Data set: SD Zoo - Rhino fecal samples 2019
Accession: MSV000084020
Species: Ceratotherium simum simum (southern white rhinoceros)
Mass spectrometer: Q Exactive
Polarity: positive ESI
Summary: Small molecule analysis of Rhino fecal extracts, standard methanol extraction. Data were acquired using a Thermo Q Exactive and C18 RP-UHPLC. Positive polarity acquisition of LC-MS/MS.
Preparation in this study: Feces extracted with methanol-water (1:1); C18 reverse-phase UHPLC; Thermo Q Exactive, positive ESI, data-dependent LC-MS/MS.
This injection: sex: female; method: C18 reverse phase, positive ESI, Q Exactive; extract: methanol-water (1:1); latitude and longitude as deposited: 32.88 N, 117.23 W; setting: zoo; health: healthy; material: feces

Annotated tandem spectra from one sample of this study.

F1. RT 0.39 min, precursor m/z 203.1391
58.0657 2 C3H8N+ (loss of C6H11NO3)
62.0606 5 C2H8NO+ (loss of C7H11NO2)
70.0655 4 C4H8N+ (loss of C5H11NO3)
72.0812 2 C4H10N+ (loss of C5H9NO3)
84.0809 5 C5H10N+ (loss of C4H9NO3)
85.0286 9 C4H5O2+ (loss of C5H14N2O)
86.0966 35 C5H12N+ (loss of C4H7NO3)
87.0444 2 C4H7O2+ (loss of C5H12N2O)
100.0758 13 C5H10NO+ (loss of C4H9NO2)
101.0598 12 C5H9O2+ (loss of C4H10N2O)
102.0915 14 C5H12NO+ (loss of C4H7NO2)
103.0870 3 C4H11N2O+ (loss of C5H8O2)
103.0949 2
104.0706 2 C4H10NO2+ (loss of C5H9NO)
112.0758 3 C6H10NO+ (loss of C3H9NO2)
116.0703 2 C5H10NO2+ (loss of C4H9NO)
118.0863 4 C5H12NO2+ (loss of C4H7NO)
121.0762 2 C7H9N2+ (loss of C2H10O3)
125.0708 2 C6H9N2O+ (loss of C3H10O2)
126.0916 3 C7H12NO+ (loss of C2H7NO2)
128.0706 3 C6H10NO2+ (loss of C3H9NO)
130.0863 6 C6H12NO2+ (loss of C3H7NO)
138.0549 3
142.0864 7 C7H12NO2+ (loss of C2H7NO)
143.0899 2
144.0657 2 C6H10NO3+ (loss of C3H9N)
144.1022 11 C7H14NO2+ (loss of C2H5NO)
156.9747 4
157.0762 3
158.1180 7 C8H16NO2+ (loss of CH3NO)
178.9697 3
179.9927 5
185.1284 6 C9H17N2O2+ (loss of H2O)
186.0772 3
186.1123 4 C9H16NO3+ (loss of NH3)
203.1392 100 C9H19N2O3+ (precursor)
Interpretation: Composition C9H19N2O3+; not identified further.

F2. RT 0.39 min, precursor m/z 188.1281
57.0338 2 C3H5O+ (loss of C6H13NO2)
57.0704 4 C4H9+ (loss of C5H9NO3)
70.0655 5 C4H8N+ (loss of C5H10O3)
72.0447 3 C3H6NO+ (loss of C6H12O2)
72.0811 5 C4H10N+ (loss of C5H8O3)
82.0653 5 C5H8N+ (loss of C4H10O3)
84.0447 2 C4H6NO+ (loss of C5H12O2)
84.0809 6 C5H10N+ (loss of C4H8O3)
85.0287 3 C4H5O2+ (loss of C5H13NO)
86.0603 3 C4H8NO+ (loss of C5H10O2)
86.0966 23 C5H12N+ (loss of C4H6O3)
87.0441 4 C4H7O2+ (loss of C5H11NO)
98.0601 5 C5H8NO+ (loss of C4H10O2)
100.0758 5 C5H10NO+ (loss of C4H8O2)
101.0599 3 C5H9O2+ (loss of C4H9NO)
110.0600 2 C6H8NO+ (loss of C3H10O2)
112.0760 3 C6H10NO+ (loss of C3H8O2)
114.0549 6 C5H8NO2+ (loss of C4H10O)
116.0707 9 C5H10NO2+ (loss of C4H8O)
118.0863 2 C5H12NO2+ (loss of C4H6O)
124.1128 7 C8H14N+ (loss of CH2O2 + H2O)
126.0916 2 C7H12NO+ (loss of C2H6O2)
128.0708 30 C6H10NO2+ (loss of C3H8O)
128.1071 9 C7H14NO+ (loss of C2H4O2)
129.1022 3
130.0865 4 C6H12NO2+ (loss of C3H6O)
132.0655 2 C5H10NO3+ (loss of C4H8)
142.0864 10 C7H12NO2+ (loss of C2H6O)
142.1228 24 C8H16NO+ (loss of CH2O2)
144.1019 2 C7H14NO2+ (loss of C2H4O)
152.0712 2
152.1076 2 C9H14NO+ (loss of 2 H2O)
153.0555 2
170.0814 6
170.1175 16 C9H16NO2+ (loss of H2O)
188.1283 100 C9H18NO3+ (precursor)
Interpretation: C9H18NO3+; most likely C9H17NO3 as [M+H]+. No structure assigned.

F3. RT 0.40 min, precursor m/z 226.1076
55.0548 25 C4H7+ (loss of C7H9NO4)
59.0496 6 C3H7O+ (loss of C8H9NO3)
68.0502 5 C4H6N+ (loss of C7H10O4)
70.0656 6 C4H8N+ (loss of C7H8O4)
74.0603 9 C3H8NO+ (loss of C8H8O3)
82.0652 4 C5H8N+ (loss of C6H8O4)
83.0494 12 C5H7O+ (loss of C6H9NO3)
84.0445 7 C4H6NO+ (loss of C7H10O3)
84.0811 8 C5H10N+ (loss of C6H6O4)
87.0444 6 C4H7O2+ (loss of C7H9NO2)
97.0286 7 C5H5O2+ (loss of C6H11NO2)
101.0599 63 C5H9O2+ (loss of C6H7NO2)
108.0445 51 C6H6NO+ (loss of C5H10O3)
110.0713 13
113.0345 5
116.0707 7 C5H10NO2+ (loss of C6H6O2)
126.0551 89 C6H8NO2+ (loss of C5H8O2)
126.0805 5
127.0586 5
130.0499 11 C5H8NO3+ (loss of C6H8O)
136.0754 5 C8H10NO+ (loss of C3H6O3)
140.0345 9 C6H6NO3+ (loss of C5H10O)
140.0704 4 C7H10NO2+ (loss of C4H6O2)
154.9413 7
163.0870 5
166.0502 6 C8H8NO3+ (loss of C3H8O)
172.9395 5
172.9529 16
180.0659 8 C9H10NO3+ (loss of C2H6O)
181.0975 8
182.0810 5 C9H12NO3+ (loss of C2H4O)
192.2470 5
208.0606 13
208.0966 16 C11H14NO3+ (loss of H2O)
209.0926 4
226.1066 100 C11H16NO4+ (precursor)
Interpretation: Composition C11H16NO4+; not identified further.
Possible structures for C11H15NO4 [M+H]+ (probability): 5-(3-hydroxy-2-methyl-4-oxo-1-pyridinyl)pentanoic acid, Cc1c(O)c(=O)ccn1CCCCC(=O)O (0.17) | something else (0.83)

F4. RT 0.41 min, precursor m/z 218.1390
55.0548 11 C4H7+ (loss of C6H13NO4)
58.0658 4 C3H8N+ (loss of C7H12O4)
60.0813 4 C3H10N+ (loss of C7H10O4)
62.0289 3
70.0654 6 C4H8N+ (loss of C6H12O4)
72.0447 3 C3H6NO+ (loss of C7H14O3)
72.0811 12 C4H10N+ (loss of C6H10O4)
74.0604 8 C3H8NO+ (loss of C7H12O3)
82.0653 4 C5H8N+ (loss of C5H12O4)
84.0810 11 C5H10N+ (loss of C5H10O4)
85.0286 26 C4H5O2+ (loss of C6H15NO2)
86.0602 4 C4H8NO+ (loss of C6H12O3)
86.0966 13 C5H12N+ (loss of C5H8O4)
98.0604 4 C5H8NO+ (loss of C5H12O3)
100.0759 9 C5H10NO+ (loss of C5H10O3)
101.0598 25 C5H9O2+ (loss of C5H11NO2)
112.0753 4 C6H10NO+ (loss of C4H10O3)
116.0706 7 C5H10NO2+ (loss of C5H10O2)
118.0863 11 C5H12NO2+ (loss of C5H8O2)
128.0707 11 C6H10NO2+ (loss of C4H10O2)
130.0869 6 C6H12NO2+ (loss of C4H8O2)
140.1068 8 C8H14NO+ (loss of C2H6O3)
144.0667 4
144.1019 4 C7H14NO2+ (loss of C3H6O2)
146.0817 7 C6H12NO3+ (loss of C4H8O)
154.1221 4 C9H16NO+ (loss of CH2O2 + H2O)
158.0814 6 C7H12NO3+ (loss of C3H8O)
158.1179 66 C8H16NO2+ (loss of C2H4O2)
159.0662 3 C7H11O4+ (loss of C3H9N)
172.0773 4
172.0968 9 C8H14NO3+ (loss of C2H6O)
174.1029 4
182.1177 8 C10H16NO2+ (loss of 2 H2O)
200.0912 6
200.1282 23 C10H18NO3+ (loss of H2O)
218.1388 100 C10H20NO4+ (precursor)
Interpretation: Composition C10H20NO4+; not identified further.

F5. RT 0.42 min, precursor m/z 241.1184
55.0548 6 C4H7+ (loss of C7H10N2O4)
70.0652 5 C4H8N+ (loss of C7H9NO4)
73.8925 4
75.9990 6
82.0655 5 C5H8N+ (loss of C6H9NO4)
84.0810 7 C5H10N+ (loss of C6H7NO4)
87.0443 10 C4H7O2+ (loss of C7H10N2O2)
101.0600 27 C5H9O2+ (loss of C6H8N2O2)
109.0762 11 C6H9N2+ (loss of C5H8O4)
124.0394 19 C6H6NO2+ (loss of C5H11NO2)
124.0758 15 C7H10NO+ (loss of C4H7NO3)
137.0711 7 C7H9N2O+ (loss of C4H8O3)
140.0347 10 C6H6NO3+ (loss of C5H11NO)
141.0654 9 C6H9N2O2+ (loss of C5H8O2)
152.0707 21 C8H10NO2+ (loss of C3H7NO2)
155.0810 9 C7H11N2O2+ (loss of C4H6O2)
182.0393 6
195.1129 8 C10H15N2O2+ (loss of CH2O2)
196.0602 7 C9H10NO4+ (loss of C2H7N)
196.1100 6
223.1080 7 C11H15N2O3+ (loss of H2O)
224.0906 12
232.2743 6
241.1175 100 C11H17N2O4+ (precursor)
Interpretation: Best ion formula, uncertain: C11H17N2O4+.
